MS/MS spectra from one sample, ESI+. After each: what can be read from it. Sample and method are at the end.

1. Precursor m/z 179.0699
**MAJOR [> 30 %]** 147.0438 [C9H7O2+] 161.0593 [C10H9O2+] 179.0706 [C10H11O3+ (precursor)] 133.0646 [C9H9O+]
**MODERATE [5–30 %]** 139.0389 118.0317 89.0596 150.0268 105.0696 [C8H9+] 119.0490 [C8H7O+] 161.0958 55.0178 [C3H3O+] 73.0281 119.0854 75.0258 148.0473 151.0384 161.1315
What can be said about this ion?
Level 3: C10H10O3 | [M+H]+ | Coniferyl aldehyde or isomer | COc1cc(C=CC=O)ccc1O. RT 11.2 min.

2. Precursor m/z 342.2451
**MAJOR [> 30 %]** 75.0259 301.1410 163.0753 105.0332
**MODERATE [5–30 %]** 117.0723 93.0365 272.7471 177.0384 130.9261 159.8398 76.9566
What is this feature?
Unassigned. RT 11.2 min.

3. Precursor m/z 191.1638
**MAJOR [> 30 %]** 59.0493 [C3H7O+] 149.0230
**MODERATE [5–30 %]** 150.0269 57.0700 [C4H9+] 108.9039 149.9306
**MINOR [≤ 5 %]** 135.1165 101.0596 117.0365 73.0645
Which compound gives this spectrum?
Ion C10H23O3+, likely [M+H]+ of C10H22O3; structure open. (p = 0.96). RT 11.2 min.
Candidates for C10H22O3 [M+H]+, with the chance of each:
- 1-(1-butoxypropan-2-yloxy)propan-2-ol, CCCCOCC(C)OCC(C)O, p=17%
- 3-(3-butoxypropoxy)propan-1-ol, CCCCOCCCOCCCO (in silico), p=3%
- other, p=80%

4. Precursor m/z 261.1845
**MAJOR [> 30 %]** 261.1835 [C17H25O2+ (precursor)] 77.0384 [C6H5+] 131.0854 [C10H11+] 79.0541 [C6H7+] 121.0643 [C8H9O+] 67.0542 [C5H7+] 145.1011 [C11H13+] 85.1010 [C6H13+] 107.0490 [C7H7O+] 69.0698 [C5H9+] 57.0699 [C4H9+]
**MODERATE [5–30 %]** 95.0491 [C6H7O+] 203.1790 [C15H23+] 159.1172 [C12H15+] 95.0854 [C7H11+] 117.0693 [C9H9+] 243.1749 [C17H23O+] 91.0542 [C7H7+] 75.0260 81.0697 [C6H9+] 149.0604 [C9H9O2+] 215.1795 [C16H23+] 93.0697 [C7H9+] 159.0808 [C11H11O+] 143.0849 [C11H11+] 149.0964 [C10H13O+] 109.1010 [C8H13+] 105.0700 [C8H9+] 169.1013 55.0543 [C4H7+] 141.0692 [C11H9+] 107.0853 [C8H11+] 111.1157 [C8H15+] 129.0699 [C10H9+] 147.0796 [C10H11O+] 121.1008 [C9H13+]
Identity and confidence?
Composition C17H25O2+; not identified further. (p = 1.00). RT 11.2 min.

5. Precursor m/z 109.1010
**MAJOR [> 30 %]** 67.0543 [C5H7+] 109.1011 [C8H13+ (precursor)]
**MODERATE [5–30 %]** 81.0700 [C6H9+]
**MINOR [≤ 5 %]** 87.0040 79.0545 [C6H7+] 93.0575
Annotation?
Composition C8H13+; not identified further. (p = 1.00). RT 11.2 min.

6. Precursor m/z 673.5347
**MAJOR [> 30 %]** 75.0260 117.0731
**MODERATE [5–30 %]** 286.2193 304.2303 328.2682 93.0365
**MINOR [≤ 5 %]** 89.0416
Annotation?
Unknown. RT 11.3 min.

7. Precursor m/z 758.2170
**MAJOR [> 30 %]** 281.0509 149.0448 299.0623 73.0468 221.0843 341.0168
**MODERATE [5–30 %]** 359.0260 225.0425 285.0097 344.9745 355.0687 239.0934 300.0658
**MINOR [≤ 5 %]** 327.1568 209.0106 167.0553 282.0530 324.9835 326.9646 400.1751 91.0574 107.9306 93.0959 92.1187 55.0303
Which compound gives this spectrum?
No confident match or formula. RT 11.3 min.

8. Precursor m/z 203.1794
**MAJOR [> 30 %]** 203.1792 [C15H23+ (precursor)] 147.1167 [C11H15+] 119.0854 [C9H11+] 105.0698 [C8H9+]
**MODERATE [5–30 %]** 133.1010 [C10H13+] 109.1011 [C8H13+] 95.0854 [C7H11+] 81.0698 [C6H9+] 161.1324 [C12H17+] 121.1010 [C9H13+] 123.1167 [C9H15+] 107.0853 [C8H11+] 93.0698 [C7H9+] 175.1482 [C13H19+]
**MINOR [≤ 5 %]** 148.1198 69.0699 [C5H9+] 67.0543 [C5H7+] 91.0539 [C7H7+] 79.0540 120.0887 135.1165
Which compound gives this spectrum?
Composition C15H23+; not identified further. (p = 1.00). RT 11.3 min.

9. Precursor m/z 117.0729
**MAJOR [> 30 %]** 75.0260 [C3H7S+]
**MODERATE [5–30 %]** 89.0596 88.0755 59.0492 93.0366 70.0650 95.0491 76.0254
**MINOR [≤ 5 %]** 73.0646 77.0227 72.0805 89.0410 76.0293 77.0381 52.8962
Which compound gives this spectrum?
Composition C6H13S+; not identified further. This ion alone may not settle the call. (p = 0.93). RT 11.3 min.

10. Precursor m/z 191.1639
**MAJOR [> 30 %]** 59.0493 [C3H7O+]
**MODERATE [5–30 %]** 149.0231 57.0701 [C4H9+] 150.0265 108.9040
**MINOR [≤ 5 %]** 117.0364 121.1010 149.9307
Best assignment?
Ion C10H23O3+, likely [M+H]+ of C10H22O3; structure open. (p = 0.96). RT 11.4 min.
Candidates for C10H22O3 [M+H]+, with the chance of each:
- 1-(1-butoxypropan-2-yloxy)propan-2-ol, CCCCOCC(C)OCC(C)O, p=17%
- 3-(3-butoxypropoxy)propan-1-ol, CCCCOCCCOCCCO (in silico), p=3%
- other, p=80%

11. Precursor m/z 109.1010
**MAJOR [> 30 %]** 67.0542 [C5H7+] 109.1011 [C8H13+ (precursor)] 81.0697 [C6H9+]
**MINOR [≤ 5 %]** 69.0698 [C5H9+] 79.0542 [C6H7+] 72.9370
What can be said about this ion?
Composition C8H13+; not identified further. May be an in-source fragment. (p = 1.00). RT 11.4 min.

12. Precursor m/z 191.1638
**MAJOR [> 30 %]** 59.0493 [C3H7O+] 149.0231
**MODERATE [5–30 %]** 57.0701 [C4H9+] 150.0265 108.9038
**MINOR [≤ 5 %]** 73.0646 [C4H9O+] 149.9304 117.0362 119.0491 105.9532 57.0723
What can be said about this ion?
Ion C10H23O3+, likely [M+H]+ of C10H22O3; structure open. (p = 0.97). RT 11.5 min.
Candidates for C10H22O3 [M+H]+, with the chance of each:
- 1-(1-butoxypropan-2-yloxy)propan-2-ol, CCCCOCC(C)OCC(C)O, p=17%
- 3-(3-butoxypropoxy)propan-1-ol, CCCCOCCCOCCCO (in silico), p=3%
- other, p=80%

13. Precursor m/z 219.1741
**MAJOR [> 30 %]** 219.1736 [C15H23O+ (precursor)] 201.1641 [C15H21+] 159.1169 [C12H15+] 89.0594 145.1012 [C11H13+]
**MODERATE [5–30 %]** 105.0696 [C8H9+] 175.1484 [C13H19+] 135.1164 [C10H15+] 133.1012 [C10H13+] 81.0697 [C6H9+] 161.1321 [C12H17+] 95.0852 [C7H11+] 93.0698 [C7H9+] 163.1114 [C11H15O+] 121.1016 [C9H13+] 109.1003 [C8H13+] 137.0969 57.0699 [C4H9+] 207.8115 135.0811 [C9H11O+] 191.1792 [C14H23+] 102.9690 91.0542 [C7H7+] 106.8561 53.9664
What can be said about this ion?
Composition C15H23O+; not identified further. (p = 1.00). RT 11.6 min.

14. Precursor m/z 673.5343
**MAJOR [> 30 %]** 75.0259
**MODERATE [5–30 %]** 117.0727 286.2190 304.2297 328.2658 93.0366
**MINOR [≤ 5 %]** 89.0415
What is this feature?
No confident match or formula. RT 11.7 min.

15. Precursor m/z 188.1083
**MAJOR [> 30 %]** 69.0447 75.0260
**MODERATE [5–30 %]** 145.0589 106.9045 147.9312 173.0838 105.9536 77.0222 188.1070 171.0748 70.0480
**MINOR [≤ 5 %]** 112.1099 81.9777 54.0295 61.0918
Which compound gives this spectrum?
Unknown. RT 11.7 min.

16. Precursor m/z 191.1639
**MAJOR [> 30 %]** 59.0493 [C3H7O+]
**MODERATE [5–30 %]** 57.0699 [C4H9+] 117.0365 149.0233 108.9042
**MINOR [≤ 5 %]** 150.0262 149.9306 80.0321 98.0954 97.0602 80.0614 60.0524
Best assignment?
Ion C10H23O3+, likely [M+H]+ of C10H22O3; structure open. (p = 0.95). RT 11.7 min.
Candidates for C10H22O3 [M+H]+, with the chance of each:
- 1-(1-butoxypropan-2-yloxy)propan-2-ol, CCCCOCC(C)OCC(C)O, p=17%
- 3-(3-butoxypropoxy)propan-1-ol, CCCCOCCCOCCCO (in silico), p=3%
- other, p=80%

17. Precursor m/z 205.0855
**MAJOR [> 30 %]** 121.1010 [C9H13+] 149.0229 [C8H5O3+] 81.0699 [C6H9+]
**MODERATE [5–30 %]** 149.1326 95.0852 107.0853 [C8H11+] 93.0696 [C7H9+] 135.1164 109.1011 123.1167
**MINOR [≤ 5 %]** 57.0698 [C4H9+] 70.9114
What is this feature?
Composition C12H13O3+; not identified further. (p = 1.00). RT 11.8 min.

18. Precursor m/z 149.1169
**MAJOR [> 30 %]** 73.0647 [C4H9O+] 59.0493 [C3H7O+]
**MINOR [≤ 5 %]** 121.0282 105.0331 104.0337 86.0293
Best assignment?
Ion C7H17O3+, likely [M+H]+ of C7H16O3; structure open. (p = 0.98). RT 11.8 min.
Candidates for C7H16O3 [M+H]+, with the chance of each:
- 1-(1-methoxypropan-2-yloxy)propan-2-ol, COCC(C)OCC(C)O, p=21%
- 2-(2-methoxypropoxy)propan-1-ol, COC(C)COC(C)CO, p=3%
- other, p=76%

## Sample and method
Listed for the study as a whole: Aspergillaceae sp., Meruliaceae sp.
Mass spectrometer: Q Exactive Plus
Preparation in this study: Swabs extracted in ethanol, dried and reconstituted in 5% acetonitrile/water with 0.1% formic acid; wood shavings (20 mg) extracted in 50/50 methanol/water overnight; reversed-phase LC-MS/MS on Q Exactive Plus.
Extract: 50/50 methanol/water
Material: unwetted wood shavings
Study: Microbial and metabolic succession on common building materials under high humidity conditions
Tags: metabolomics, built environment, wood
MassIVE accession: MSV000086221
